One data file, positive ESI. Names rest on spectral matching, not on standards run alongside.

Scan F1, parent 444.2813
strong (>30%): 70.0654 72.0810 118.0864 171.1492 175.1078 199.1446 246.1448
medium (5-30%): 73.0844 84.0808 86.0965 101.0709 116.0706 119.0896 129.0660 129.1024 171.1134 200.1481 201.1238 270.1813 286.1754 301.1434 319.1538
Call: C20H38N5O6+; most likely C20H37N5O6 as [M+H]+. No structure assigned. Likely class: Polypeptides. (p = 0.98). RT 2.2 min.
Fragment ions: 286.1754 = C13H24N3O4+; 270.1813 = C13H24N3O3+; 246.1448 = C10H20N3O4+; 201.1238 = C9H17N2O3+; 199.1446 = C10H19N2O2+; 175.1078 = C7H15N2O3+; 171.1492 = C9H19N2O+; 171.1134 = C8H15N2O2+; 129.1024 = C6H13N2O+; 129.0660 = C5H9N2O2+; 118.0864 = C5H12NO2+; 116.0706 = C5H10NO2+; 101.0709 = C4H9N2O+; 86.0965 = C5H12N+; 84.0808 = C5H10N+; 72.0810 = C4H10N+; 70.0654 = C4H8N+
Chance of each structure for C20H37N5O6 [M+H]+: CC(NC(=O)C(NC(=O)C(N)C(C)C)C(C)C)C(=O)NCC(=O)NC(C(=O)O)C(C)C (in silico) (0.21); other (0.79)

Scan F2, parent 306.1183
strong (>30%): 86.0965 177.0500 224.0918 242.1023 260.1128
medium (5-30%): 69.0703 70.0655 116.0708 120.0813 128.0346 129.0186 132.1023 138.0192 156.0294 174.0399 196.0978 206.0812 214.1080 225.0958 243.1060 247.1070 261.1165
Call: Composition C12H20NO8+; not identified further. (p = 1.00). RT 2.2 min.
Fragment ions: 260.1128 = C11H18NO6+; 242.1023 = C11H16NO5+; 224.0918 = C11H14NO4+; 214.1080 = C10H16NO4+; 206.0812 = C11H12NO3+; 196.0978 = C10H14NO3+; 174.0399 = C6H8NO5+; 156.0294 = C6H6NO4+; 138.0192 = C6H4NO3+; 132.1023 = C6H14NO2+; 129.0186 = C5H5O4+; 128.0346 = C5H6NO3+; 120.0813 = C8H10N+; 116.0708 = C5H10NO2+; 86.0965 = C5H12N+; 70.0655 = C4H8N+; 69.0703 = C5H9+

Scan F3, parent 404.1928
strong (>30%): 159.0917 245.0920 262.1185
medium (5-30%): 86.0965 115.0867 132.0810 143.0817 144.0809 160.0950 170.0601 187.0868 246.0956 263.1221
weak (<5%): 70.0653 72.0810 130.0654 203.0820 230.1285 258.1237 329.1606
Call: C19H26N5O5+; most likely C19H25N5O5 as [M+H]+. No structure assigned. Likely class: Polypeptides. (p = 0.99). RT 2.2 min.
Fragment ions: 262.1185 = C13H16N3O3+; 258.1237 = C14H16N3O2+; 245.0920 = C13H13N2O3+; 203.0820 = C11H11N2O2+; 187.0868 = C11H11N2O+; 170.0601 = C11H8NO+; 159.0917 = C10H11N2+; 144.0809 = C10H10N+; 143.0817 = C6H11N2O2+; 132.0810 = C9H10N+; 130.0654 = C9H8N+; 115.0867 = C5H11N2O+; 86.0965 = C5H12N+
Chance of each structure for C19H25N5O5 [M+H]+: CC(N)C(=O)NC(C)C(=O)NC(Cc1c[nH]c2ccccc12)C(=O)NCC(=O)O (in silico) (0.22); other (0.78)

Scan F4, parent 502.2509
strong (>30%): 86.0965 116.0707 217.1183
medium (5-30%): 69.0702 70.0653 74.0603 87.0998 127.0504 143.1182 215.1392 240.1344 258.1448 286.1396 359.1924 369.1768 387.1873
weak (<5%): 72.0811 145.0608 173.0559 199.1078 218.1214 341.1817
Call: C21H36N5O9+; most likely C21H35N5O9 as [M+H]+. No structure assigned. (p = 0.98). RT 2.2 min.
Fragment ions: 387.1873 = C16H27N4O7+; 369.1768 = C16H25N4O6+; 359.1924 = C15H27N4O6+; 286.1396 = C12H20N3O5+; 258.1448 = C11H20N3O4+; 240.1344 = C11H18N3O3+; 217.1183 = C9H17N2O4+; 215.1392 = C10H19N2O3+; 173.0559 = C6H9N2O4+; 145.0608 = C5H9N2O3+; 143.1182 = C7H15N2O+; 127.0504 = C5H7N2O2+; 116.0707 = C5H10NO2+; 86.0965 = C5H12N+; 74.0603 = C3H8NO+; 72.0811 = C4H10N+; 70.0653 = C4H8N+; 69.0702 = C5H9+

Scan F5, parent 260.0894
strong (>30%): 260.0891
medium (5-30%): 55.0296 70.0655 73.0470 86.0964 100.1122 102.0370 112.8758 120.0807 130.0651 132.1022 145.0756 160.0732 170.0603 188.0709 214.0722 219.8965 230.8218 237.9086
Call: C12H15NNaO4+; most likely C12H15NO4 as [M+Na]+. No structure assigned. Another ion of the same compound would help confirm this. (p = 0.90). RT 2.2 min.
Fragment ions: 260.0891 = precursor; 188.0709 = C11H10NO2+; 170.0603 = C11H8NO+; 160.0732 = C8H11NNaO+; 130.0651 = C9H8N+; 120.0807 = C8H10N+; 86.0964 = C5H12N+; 70.0655 = C4H8N+

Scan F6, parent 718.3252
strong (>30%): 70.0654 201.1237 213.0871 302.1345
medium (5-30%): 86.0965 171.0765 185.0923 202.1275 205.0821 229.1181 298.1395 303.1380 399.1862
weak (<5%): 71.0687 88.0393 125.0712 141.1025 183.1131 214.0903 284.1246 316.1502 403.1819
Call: C29H48N7O14+; most likely C29H47N7O14 as [M+H]+. No structure assigned. Likely class: Polypeptides. (p = 0.99). RT 2.2 min.
Fragment ions: 399.1862 = C16H31O11+; 302.1345 = C12H20N3O6+; 298.1395 = C13H20N3O5+; 284.1246 = C12H18N3O5+; 229.1181 = C10H17N2O4+; 213.0871 = C9H13N2O4+; 205.0821 = C7H13N2O5+; 201.1237 = C9H17N2O3+; 185.0923 = C8H13N2O3+; 183.1131 = C9H15N2O2+; 171.0765 = C7H11N2O3+; 141.1025 = C7H13N2O+; 86.0965 = C5H12N+; 70.0654 = C4H8N+
Chance of each structure for C29H47N7O14 [M+H]+: CC(C)CC(NC(=O)C(N)CC(=O)O)C(=O)NC(CO)C(=O)NC(C(=O)N1CCCC1C(=O)NC(CC(=O)O)C(=O)NC(C)C(=O)O)C(C)O (in silico) (0.14); other (0.86)

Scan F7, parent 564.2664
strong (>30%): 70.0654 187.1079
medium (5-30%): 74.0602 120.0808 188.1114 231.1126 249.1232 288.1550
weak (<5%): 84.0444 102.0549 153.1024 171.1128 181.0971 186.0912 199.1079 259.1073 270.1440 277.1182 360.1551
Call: Composition C26H38N5O9+; not identified further. Likely class: Polypeptides. (p = 1.00). RT 2.2 min.
Fragment ions: 288.1550 = C12H22N3O5+; 277.1182 = C14H17N2O4+; 249.1232 = C13H17N2O3+; 231.1126 = C13H15N2O2+; 187.1079 = C8H15N2O3+; 120.0808 = C8H10N+; 84.0444 = C4H6NO+; 74.0602 = C3H8NO+; 70.0654 = C4H8N+

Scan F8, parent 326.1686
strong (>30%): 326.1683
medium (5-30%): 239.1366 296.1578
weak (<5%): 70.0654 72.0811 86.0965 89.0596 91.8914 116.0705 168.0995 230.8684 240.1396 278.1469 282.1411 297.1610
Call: C13H25N3NaO5+; most likely C13H25N3O5 as [M+Na]+. No structure assigned. (p = 0.93). RT 2.2 min.
Fragment ions: 326.1683 = precursor; 296.1578 = C12H23N3NaO4+; 278.1469 = C12H21N3NaO3+; 239.1366 = C10H20N2NaO3+; 116.0705 = C5H10NO2+; 89.0596 = C4H9O2+; 86.0965 = C5H12N+; 70.0654 = C4H8N+

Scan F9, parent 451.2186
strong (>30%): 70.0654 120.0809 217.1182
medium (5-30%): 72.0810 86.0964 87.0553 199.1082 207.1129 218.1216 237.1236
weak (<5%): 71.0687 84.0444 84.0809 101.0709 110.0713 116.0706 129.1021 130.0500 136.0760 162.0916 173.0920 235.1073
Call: Composition C21H31N4O7+; not identified further. (p = 0.99). RT 2.3 min.
Fragment ions: 237.1236 = C12H17N2O3+; 217.1182 = C9H17N2O4+; 207.1129 = C11H15N2O2+; 199.1082 = C9H15N2O3+; 136.0760 = C8H10NO+; 130.0500 = C5H8NO3+; 120.0809 = C8H10N+; 87.0553 = C3H7N2O+; 86.0964 = C5H12N+; 72.0810 = C4H10N+; 70.0654 = C4H8N+

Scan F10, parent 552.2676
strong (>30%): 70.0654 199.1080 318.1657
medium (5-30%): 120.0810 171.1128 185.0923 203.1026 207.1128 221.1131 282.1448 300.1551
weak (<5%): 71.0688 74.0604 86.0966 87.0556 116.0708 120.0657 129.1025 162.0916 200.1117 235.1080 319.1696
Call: C25H38N5O9+; most likely C25H37N5O9 as [M+H]+. No structure assigned. Likely class: Polypeptides. (p = 0.96). RT 2.3 min.
Fragment ions: 318.1657 = C13H24N3O6+; 300.1551 = C13H22N3O5+; 282.1448 = C13H20N3O4+; 221.1131 = C8H17N2O5+; 207.1128 = C11H15N2O2+; 203.1026 = C8H15N2O4+; 199.1080 = C9H15N2O3+; 185.0923 = C8H13N2O3+; 171.1128 = C8H15N2O2+; 120.0810 = C8H10N+; 86.0966 = C5H12N+; 74.0604 = C3H8NO+; 70.0654 = C4H8N+
Chance of each structure for C25H37N5O9 [M+H]+: CC(O)C(NC(=O)C(NC(=O)C1CCCN1C(=O)C(Cc1ccccc1)NC(=O)C(N)CO)C(C)O)C(=O)O (in silico) (0.20); other (0.80)

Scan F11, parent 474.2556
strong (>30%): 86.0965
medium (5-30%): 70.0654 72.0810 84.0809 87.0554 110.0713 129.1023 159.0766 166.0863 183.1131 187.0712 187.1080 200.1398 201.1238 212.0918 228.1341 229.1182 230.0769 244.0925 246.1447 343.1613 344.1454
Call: C20H36N5O8+; most likely C20H35N5O8 as [M+H]+. No structure assigned. (p = 0.96). RT 2.3 min.
Fragment ions: 344.1454 = C14H22N3O7+; 343.1613 = C14H23N4O6+; 246.1447 = C10H20N3O4+; 244.0925 = C9H14N3O5+; 230.0769 = C8H12N3O5+; 229.1182 = C10H17N2O4+; 228.1341 = C10H18N3O3+; 212.0918 = C10H14NO4+; 201.1238 = C9H17N2O3+; 200.1398 = C9H18N3O2+; 187.1080 = C8H15N2O3+; 187.0712 = C7H11N2O4+; 183.1131 = C9H15N2O2+; 166.0863 = C9H12NO2+; 159.0766 = C6H11N2O3+; 129.1023 = C6H13N2O+; 110.0713 = C5H8N3+; 87.0554 = C3H7N2O+; 86.0965 = C5H12N+; 84.0809 = C5H10N+; 72.0810 = C4H10N+; 70.0654 = C4H8N+

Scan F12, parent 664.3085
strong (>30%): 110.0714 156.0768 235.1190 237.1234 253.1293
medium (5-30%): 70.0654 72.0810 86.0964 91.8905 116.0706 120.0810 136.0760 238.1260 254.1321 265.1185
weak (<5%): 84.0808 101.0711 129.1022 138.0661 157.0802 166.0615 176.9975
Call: Composition C33H42N7O8+; not identified further. Likely class: Polypeptides. (p = 0.98). RT 2.4 min.
Fragment ions: 265.1185 = C13H17N2O4+; 237.1234 = C12H17N2O3+; 235.1190 = C11H15N4O2+; 156.0768 = C6H10N3O2+; 136.0760 = C8H10NO+; 120.0810 = C8H10N+; 116.0706 = C5H10NO2+; 110.0714 = C5H8N3+; 86.0964 = C5H12N+; 72.0810 = C4H10N+; 70.0654 = C4H8N+

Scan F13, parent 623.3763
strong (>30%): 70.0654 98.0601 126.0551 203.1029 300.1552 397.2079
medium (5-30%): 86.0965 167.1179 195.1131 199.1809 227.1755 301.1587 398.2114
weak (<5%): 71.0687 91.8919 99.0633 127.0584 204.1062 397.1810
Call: C30H51N6O8+; most likely C30H50N6O8 as [M+H]+. No structure assigned. Likely class: Polypeptides. (p = 0.96). RT 2.4 min.
Fragment ions: 397.2079 = C18H29N4O6+; 300.1552 = C13H22N3O5+; 227.1755 = C12H23N2O2+; 203.1029 = C8H15N2O4+; 199.1809 = C11H23N2O+; 195.1131 = C10H15N2O2+; 167.1179 = C9H15N2O+; 126.0551 = C6H8NO2+; 98.0601 = C5H8NO+; 86.0965 = C5H12N+; 70.0654 = C4H8N+

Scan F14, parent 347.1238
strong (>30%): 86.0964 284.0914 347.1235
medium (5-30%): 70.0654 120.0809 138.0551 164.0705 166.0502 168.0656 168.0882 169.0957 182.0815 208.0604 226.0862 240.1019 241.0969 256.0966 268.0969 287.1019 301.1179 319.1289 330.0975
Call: Composition C17H19N2O6+; not identified further. (p = 0.99). RT 2.5 min.
Fragment ions: 347.1235 = precursor; 330.0975 = C17H16NO6+; 319.1289 = C16H19N2O5+; 301.1179 = C16H17N2O4+; 287.1019 = C15H15N2O4+; 284.0914 = C16H14NO4+; 268.0969 = C16H14NO3+; 256.0966 = C15H14NO3+; 241.0969 = C14H13N2O2+; 240.1019 = C15H14NO2+; 226.0862 = C14H12NO2+; 208.0604 = C10H10NO4+; 182.0815 = C9H12NO3+; 168.0656 = C8H10NO3+; 166.0502 = C8H8NO3+; 164.0705 = C9H10NO2+; 138.0551 = C7H8NO2+; 120.0809 = C8H10N+; 86.0964 = C5H12N+; 70.0654 = C4H8N+

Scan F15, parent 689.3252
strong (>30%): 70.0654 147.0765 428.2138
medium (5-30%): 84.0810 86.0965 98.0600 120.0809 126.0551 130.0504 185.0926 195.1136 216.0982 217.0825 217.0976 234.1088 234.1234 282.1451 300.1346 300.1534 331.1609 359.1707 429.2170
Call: C31H45N8O10+; most likely C31H44N8O10 as [M+H]+. No structure assigned. (p = 0.96). RT 2.5 min.
Fragment ions: 428.2138 = C18H30N5O7+; 300.1346 = C16H18N3O3+; 282.1451 = C13H20N3O4+; 234.1234 = C12H16N3O2+; 234.1088 = C8H16N3O5+; 217.0976 = C12H13N2O2+; 216.0982 = C8H14N3O4+; 195.1136 = C10H15N2O2+; 185.0926 = C8H13N2O3+; 147.0765 = C5H11N2O3+; 130.0504 = C5H8NO3+; 126.0551 = C6H8NO2+; 120.0809 = C8H10N+; 98.0600 = C5H8NO+; 86.0965 = C5H12N+; 84.0810 = C5H10N+; 70.0654 = C4H8N+

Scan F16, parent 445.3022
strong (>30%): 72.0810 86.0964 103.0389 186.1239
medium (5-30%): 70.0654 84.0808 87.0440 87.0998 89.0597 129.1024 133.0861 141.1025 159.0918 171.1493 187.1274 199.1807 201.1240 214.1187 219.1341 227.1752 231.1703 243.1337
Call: C21H41N4O6+; most likely C21H40N4O6 as [M+H]+. No structure assigned. (p = 0.96). RT 2.5 min.
Fragment ions: 243.1337 = C11H19N2O4+; 231.1703 = C11H23N2O3+; 227.1752 = C12H23N2O2+; 219.1341 = C9H19N2O4+; 214.1187 = C9H16N3O3+; 201.1240 = C9H17N2O3+; 199.1807 = C11H23N2O+; 186.1239 = C8H16N3O2+; 171.1493 = C9H19N2O+; 159.0918 = C10H11N2+; 141.1025 = C7H13N2O+; 129.1024 = C6H13N2O+; 103.0389 = C4H7O3+; 87.0440 = C4H7O2+; 86.0964 = C5H12N+; 84.0808 = C5H10N+; 72.0810 = C4H10N+; 70.0654 = C4H8N+

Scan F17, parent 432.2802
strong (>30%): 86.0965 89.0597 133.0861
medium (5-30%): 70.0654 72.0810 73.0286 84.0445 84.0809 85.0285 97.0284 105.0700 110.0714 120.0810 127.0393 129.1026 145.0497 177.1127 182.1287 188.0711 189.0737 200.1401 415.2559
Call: Composition C18H42NO10+; not identified further. Likely class: Organooxygen compounds. (p = 1.00). RT 2.5 min.
Fragment ions: 188.0711 = C11H10NO2+; 177.1127 = C8H17O4+; 145.0497 = C6H9O4+; 133.0861 = C6H13O3+; 127.0393 = C6H7O3+; 105.0700 = C8H9+; 97.0284 = C5H5O2+; 89.0597 = C4H9O2+; 85.0285 = C4H5O2+; 73.0286 = C3H5O2+

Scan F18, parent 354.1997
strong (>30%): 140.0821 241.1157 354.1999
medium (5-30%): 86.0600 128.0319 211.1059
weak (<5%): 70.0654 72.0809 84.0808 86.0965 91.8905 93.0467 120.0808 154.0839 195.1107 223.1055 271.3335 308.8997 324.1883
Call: C15H29N3NaO5+; most likely C15H29N3O5 as [M+Na]+. No structure assigned. (p = 0.98). RT 2.5 min.
Fragment ions: 354.1999 = precursor; 241.1157 = C9H18N2NaO4+; 211.1059 = C8H16N2NaO3+; 140.0821 = C6H10N3O+; 128.0319 = C3H7NNaO3+; 120.0808 = C8H10N+; 86.0965 = C5H12N+; 86.0600 = C4H8NO+; 70.0654 = C4H8N+

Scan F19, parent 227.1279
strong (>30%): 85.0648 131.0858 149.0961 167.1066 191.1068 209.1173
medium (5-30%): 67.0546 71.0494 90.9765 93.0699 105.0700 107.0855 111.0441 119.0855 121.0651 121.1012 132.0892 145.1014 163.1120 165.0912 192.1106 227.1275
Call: [M+H]+ of C12H18O4. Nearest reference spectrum 12-hydroxyjasmonic acid, O=C(O)CC1CCC(=O)C1CC=CCCO; the fit is partial, so an isomer is as likely. (Lipids and lipid-like molecules / Fatty Acyls). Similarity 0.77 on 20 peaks. RT 2.6 min.
Fragment ions: 227.1275 = precursor; 209.1173 = C12H17O3+; 191.1068 = C12H15O2+; 167.1066 = C10H15O2+; 165.0912 = C10H13O2+; 163.1120 = C11H15O+; 149.0961 = C10H13O+; 145.1014 = C11H13+; 131.0858 = C10H11+; 119.0855 = C9H11+; 111.0441 = C6H7O2+; 105.0700 = C8H9+; 93.0699 = C7H9+; 85.0648 = C5H9O+; 71.0494 = C4H7O+; 67.0546 = C5H7+

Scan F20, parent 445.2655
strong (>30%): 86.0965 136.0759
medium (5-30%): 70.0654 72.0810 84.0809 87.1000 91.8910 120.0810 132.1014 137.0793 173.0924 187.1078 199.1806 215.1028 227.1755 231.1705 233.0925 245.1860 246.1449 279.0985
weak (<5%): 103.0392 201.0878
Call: C20H37N4O7+; most likely C20H36N4O7 as [M+H]+. No structure assigned. (p = 0.95). RT 2.6 min.
Fragment ions: 246.1449 = C10H20N3O4+; 245.1860 = C12H25N2O3+; 233.0925 = C12H13N2O3+; 231.1705 = C11H23N2O3+; 227.1755 = C12H23N2O2+; 215.1028 = C9H15N2O4+; 201.0878 = C8H13N2O4+; 199.1806 = C11H23N2O+; 187.1078 = C8H15N2O3+; 173.0924 = C7H13N2O3+; 136.0759 = C8H10NO+; 132.1014 = C6H14NO2+; 120.0810 = C8H10N+; 103.0392 = C4H7O3+; 86.0965 = C5H12N+; 84.0809 = C5H10N+; 72.0810 = C4H10N+; 70.0654 = C4H8N+

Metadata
Species: Homo sapiens
Instrument: Q Exactive
Study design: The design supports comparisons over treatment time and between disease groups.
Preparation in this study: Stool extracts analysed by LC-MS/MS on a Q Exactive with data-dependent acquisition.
Sample metadata: material: feces; time: week 0; clinical group: inflammatory bowel disease
Study: Untargeted Metabolomics Samples UCSD
